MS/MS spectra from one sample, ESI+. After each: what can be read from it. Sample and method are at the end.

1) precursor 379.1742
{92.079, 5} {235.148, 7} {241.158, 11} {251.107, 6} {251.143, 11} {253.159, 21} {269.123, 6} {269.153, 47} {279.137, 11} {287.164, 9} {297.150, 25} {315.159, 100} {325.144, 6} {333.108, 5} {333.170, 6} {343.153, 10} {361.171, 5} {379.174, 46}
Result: Ion C20H27O7+, likely [M+H]+ of C20H26O7; structure open. Likely class: Prenol lipids. Observed at 8.4 min.
Chance of each structure for C20H26O7 [M+H]+: Gibberellin A99, C=C1CC23CC1(O)CCC2C1(C=O)CC(O)CC(C)(C(=O)O)C1C3C(=O)O (0.06); C=C1CC23CC1(O)CCC2C1(C=O)CCC(O)C(C)(C(=O)O)C1C3C(=O)O (0.06); none of these (0.88)
Peak assignments: 379.174 = precursor; 343.153 = C20H23O5+ loss of 2 H2O; 333.170 = C19H25O5+ loss of CH2O2; 325.144 = C20H21O4+ loss of 3 H2O; 315.159 = C19H23O4+ loss of CH2O2 + H2O; 297.150 = C19H21O3+ loss of CH6O4; 287.164 = C18H23O3+ loss of C2H4O4; 279.137 = C19H19O2+; 269.153 = C18H21O2+; 253.159 = C18H21O+; 251.143 = C18H19O+; 251.107 = C17H15O2+; 241.158 = C17H21O+; 235.148 = C18H19+

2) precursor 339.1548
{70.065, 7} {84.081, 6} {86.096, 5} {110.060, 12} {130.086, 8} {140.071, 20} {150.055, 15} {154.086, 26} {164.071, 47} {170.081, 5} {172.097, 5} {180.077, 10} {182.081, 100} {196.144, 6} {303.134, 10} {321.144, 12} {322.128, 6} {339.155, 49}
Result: Composition C16H23N2O6+; not identified further. Observed at 8.4 min.
Peak assignments: 339.155 = precursor; 322.128 = C16H20NO6+ loss of NH3; 321.144 = C16H21N2O5+ loss of H2O; 303.134 = C16H19N2O4+ loss of 2 H2O; 182.081 = C9H12NO3+; 172.097 = C8H14NO3+; 170.081 = C8H12NO3+; 164.071 = C9H10NO2+; 154.086 = C8H12NO2+; 150.055 = C8H8NO2+; 140.071 = C7H10NO2+; 130.086 = C6H12NO2+; 110.060 = C6H8NO+; 86.096 = C5H12N+; 84.081 = C5H10N+; 70.065 = C4H8N+

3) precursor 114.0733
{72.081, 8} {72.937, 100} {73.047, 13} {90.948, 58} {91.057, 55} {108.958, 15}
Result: No annotation. Observed at 8.4 min.

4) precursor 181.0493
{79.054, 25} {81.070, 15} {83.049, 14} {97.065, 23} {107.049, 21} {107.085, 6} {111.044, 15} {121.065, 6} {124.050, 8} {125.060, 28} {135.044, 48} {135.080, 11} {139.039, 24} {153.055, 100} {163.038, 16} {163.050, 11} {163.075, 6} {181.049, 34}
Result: Composition C9H9O4+; not identified further. Observed at 8.4 min.
Peak assignments: 181.049 = precursor; 163.038 = C9H7O3+ loss of H2O; 153.055 = C8H9O3+ loss of CO; 139.039 = C7H7O3+ loss of C2H2O; 135.044 = C8H7O2+ loss of CH2O2; 125.060 = C7H9O2+ loss of C2O2; 111.044 = C6H7O2+ loss of C3H2O2; 107.049 = C7H7O+ loss of C2H2O3; 97.065 = C6H9O+ loss of C3O3; 83.049 = C5H7O+ loss of C4H2O3; 81.070 = C6H9+ loss of C3O4; 79.054 = C6H7+

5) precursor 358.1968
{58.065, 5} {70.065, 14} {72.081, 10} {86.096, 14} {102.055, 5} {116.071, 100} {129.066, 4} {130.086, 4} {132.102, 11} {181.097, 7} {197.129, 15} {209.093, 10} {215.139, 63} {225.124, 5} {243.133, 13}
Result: Ion C16H28N3O6+, likely [M+H]+ of C16H27N3O6; structure open. Likely class: Carboxylic acids and derivatives. Observed at 8.5 min.
Chance of each structure for C16H27N3O6 [M+H]+: Glu-Leu-Pro, CC(C)CC(NC(=O)C(N)CCC(=O)O)C(=O)N1CCCC1C(=O)O (0.09); Ile-Glu-Pro, CCC(C)C(N)C(=O)NC(CCC(=O)O)C(=O)N1CCCC1C(=O)O (0.05); Leu-Glu-Pro, CC(C)CC(N)C(=O)NC(CCC(=O)O)C(=O)N1CCCC1C(=O)O (0.04); Glu-Ile-Pro, CCC(C)C(NC(=O)C(N)CCC(=O)O)C(=O)N1CCCC1C(=O)O (0.03); none of these (0.79)
Peak assignments: 243.133 = C11H19N2O4+; 225.124 = C11H17N2O3+; 215.139 = C10H19N2O3+; 209.093 = C10H13N2O3+; 197.129 = C10H17N2O2+; 181.097 = C9H13N2O2+; 132.102 = C6H14NO2+; 130.086 = C6H12NO2+; 129.066 = C5H9N2O2+; 116.071 = C5H10NO2+; 102.055 = C4H8NO2+; 86.096 = C5H12N+; 72.081 = C4H10N+; 70.065 = C4H8N+; 58.065 = C3H8N+

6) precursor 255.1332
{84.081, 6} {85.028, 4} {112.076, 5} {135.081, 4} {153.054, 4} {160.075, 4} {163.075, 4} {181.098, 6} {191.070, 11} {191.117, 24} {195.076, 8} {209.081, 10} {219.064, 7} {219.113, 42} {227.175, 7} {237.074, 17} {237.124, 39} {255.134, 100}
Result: Ion formula probably C12H19N2O4+. Observed at 8.5 min.
Chance of each structure for C12H18N2O4 [M+H]+: pyrraline, NC(CCCCn1c(C=O)ccc1CO)C(=O)O (0.14); none of these (0.86)
Peak assignments: 255.134 = precursor; 237.124 = C12H17N2O3+ loss of H2O; 219.113 = C12H15N2O2+ loss of 2 H2O; 209.081 = C11H13O4+ loss of CH6N2; 195.076 = C9H11N2O3+ loss of C3H8O; 191.117 = C11H15N2O+ loss of CH2O2 + H2O; 191.070 = C11H11O3+ loss of CH8N2O; 181.098 = C9H13N2O2+ loss of C3H6O2; 163.075 = C10H11O2+ loss of C2H8N2O2; 160.075 = C10H10NO+ loss of C2H9NO3; 153.054 = C8H9O3+; 135.081 = C9H11O+; 112.076 = C6H10NO+; 85.028 = C4H5O2+; 84.081 = C5H10N+

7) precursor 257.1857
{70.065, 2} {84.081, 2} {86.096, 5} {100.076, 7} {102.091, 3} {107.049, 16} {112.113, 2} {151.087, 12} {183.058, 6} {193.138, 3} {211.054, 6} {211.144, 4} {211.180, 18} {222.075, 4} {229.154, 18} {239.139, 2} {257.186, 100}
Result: Composition C13H25N2O3+; not identified further. Observed at 8.4 min.
Peak assignments: 257.186 = precursor; 229.154 = C11H21N2O3+ loss of C2H4; 211.180 = C12H23N2O+ loss of CH2O2; 211.144 = C11H19N2O2+ loss of C2H6O; 112.113 = C7H14N+; 107.049 = C7H7O+; 102.091 = C5H12NO+; 100.076 = C5H10NO+; 86.096 = C5H12N+; 84.081 = C5H10N+; 70.065 = C4H8N+

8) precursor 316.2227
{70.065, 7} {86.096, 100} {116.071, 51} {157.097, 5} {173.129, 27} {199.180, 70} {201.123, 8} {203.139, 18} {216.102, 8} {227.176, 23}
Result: Ion C15H30N3O4+, likely [M+H]+ of C15H29N3O4; structure open. Observed at 8.5 min.
Peak assignments: 227.176 = C12H23N2O2+ loss of C3H7NO2; 203.139 = C9H19N2O3+; 201.123 = C9H17N2O3+; 199.180 = C11H23N2O+; 173.129 = C8H17N2O2+; 157.097 = C7H13N2O2+; 116.071 = C5H10NO2+; 86.096 = C5H12N+; 70.065 = C4H8N+

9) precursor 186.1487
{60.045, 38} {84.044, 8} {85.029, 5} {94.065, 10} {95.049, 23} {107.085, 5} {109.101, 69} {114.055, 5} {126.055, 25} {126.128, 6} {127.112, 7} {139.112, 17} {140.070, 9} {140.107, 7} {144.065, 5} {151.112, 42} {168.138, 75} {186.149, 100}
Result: Composition C10H20NO2+; not identified further. Observed at 8.4 min.
Peak assignments: 186.149 = precursor; 168.138 = C10H18NO+ loss of H2O; 151.112 = C10H15O+ loss of H2O + NH3; 140.107 = C8H14NO+ loss of C2H6O; 139.112 = C9H15O+ loss of CH5NO; 127.112 = C8H15O+ loss of C2H5NO; 126.128 = C8H16N+ loss of C2H4O2; 114.055 = C5H8NO2+ loss of C5H12; 109.101 = C8H13+ loss of C2H7NO2; 107.085 = C8H11+ loss of C2H9NO2; 95.049 = C6H7O+ loss of C4H13NO; 94.065 = C6H8N+ loss of C4H12O2; 85.029 = C4H5O2+; 84.044 = C4H6NO+; 60.045 = C2H6NO+

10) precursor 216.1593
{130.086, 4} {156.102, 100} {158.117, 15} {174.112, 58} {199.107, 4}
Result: Ion C11H22NO3+, likely [M+H]+ of C11H21NO3; structure open. Observed at 8.5 min.
Chance of each structure for C11H21NO3 [M+H]+: CCC(C)C(NC(C)CC(C)=O)C(=O)O (0.27); CCC=CCCCNC(C(=O)O)C(C)O (0.17); CC(=O)CC(C)NC(CC(C)C)C(=O)O (0.15); CC(=O)CC(C)NCCCCCC(=O)O (0.06); none of these (0.35)
Peak assignments: 174.112 = C8H16NO3+ loss of C3H6; 158.117 = C8H16NO2+ loss of C3H6O; 156.102 = C8H14NO2+ loss of C3H8O; 130.086 = C6H12NO2+ loss of C5H10O

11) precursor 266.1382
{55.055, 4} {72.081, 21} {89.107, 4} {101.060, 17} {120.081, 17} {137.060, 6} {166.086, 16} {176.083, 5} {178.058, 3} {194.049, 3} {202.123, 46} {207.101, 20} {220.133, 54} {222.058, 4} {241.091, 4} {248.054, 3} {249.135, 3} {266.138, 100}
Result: Composition C14H20NO4+; not identified further. Likely class: Carboxylic acids and derivatives. Observed at 8.5 min.
Peak assignments: 266.138 = precursor; 220.133 = C13H18NO2+ loss of CH2O2; 207.101 = C12H15O3+ loss of C2H5NO; 202.123 = C13H16NO+ loss of CH2O2 + H2O; 166.086 = C9H12NO2+; 137.060 = C8H9O2+; 120.081 = C8H10N+; 101.060 = C5H9O2+; 72.081 = C4H10N+; 55.055 = C4H7+

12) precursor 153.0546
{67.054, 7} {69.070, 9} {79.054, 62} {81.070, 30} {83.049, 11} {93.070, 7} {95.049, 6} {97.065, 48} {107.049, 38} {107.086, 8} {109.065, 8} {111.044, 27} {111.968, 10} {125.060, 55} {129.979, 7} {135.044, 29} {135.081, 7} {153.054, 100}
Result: Composition C8H9O3+; not identified further. Observed at 8.5 min.
Peak assignments: 153.054 = precursor; 135.044 = C8H7O2+ loss of H2O; 125.060 = C7H9O2+ loss of CO; 111.044 = C6H7O2+ loss of C2H2O; 109.065 = C7H9O+ loss of CO2; 107.049 = C7H7O+ loss of CH2O2; 97.065 = C6H9O+ loss of C2O2; 95.049 = C6H7O+ loss of C2H2O2; 83.049 = C5H7O+ loss of C3H2O2; 81.070 = C6H9+ loss of C2O3; 79.054 = C6H7+ loss of C2H2O3; 69.070 = C5H9+ loss of C3O3; 67.054 = C5H7+ loss of C3H2O3

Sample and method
Sample origin: Homo sapiens
This injection: treatment: vegan diet; extract: wet; method: LC-MS/MS positive, data-dependent MS2 setting IE1; material: stool
Project: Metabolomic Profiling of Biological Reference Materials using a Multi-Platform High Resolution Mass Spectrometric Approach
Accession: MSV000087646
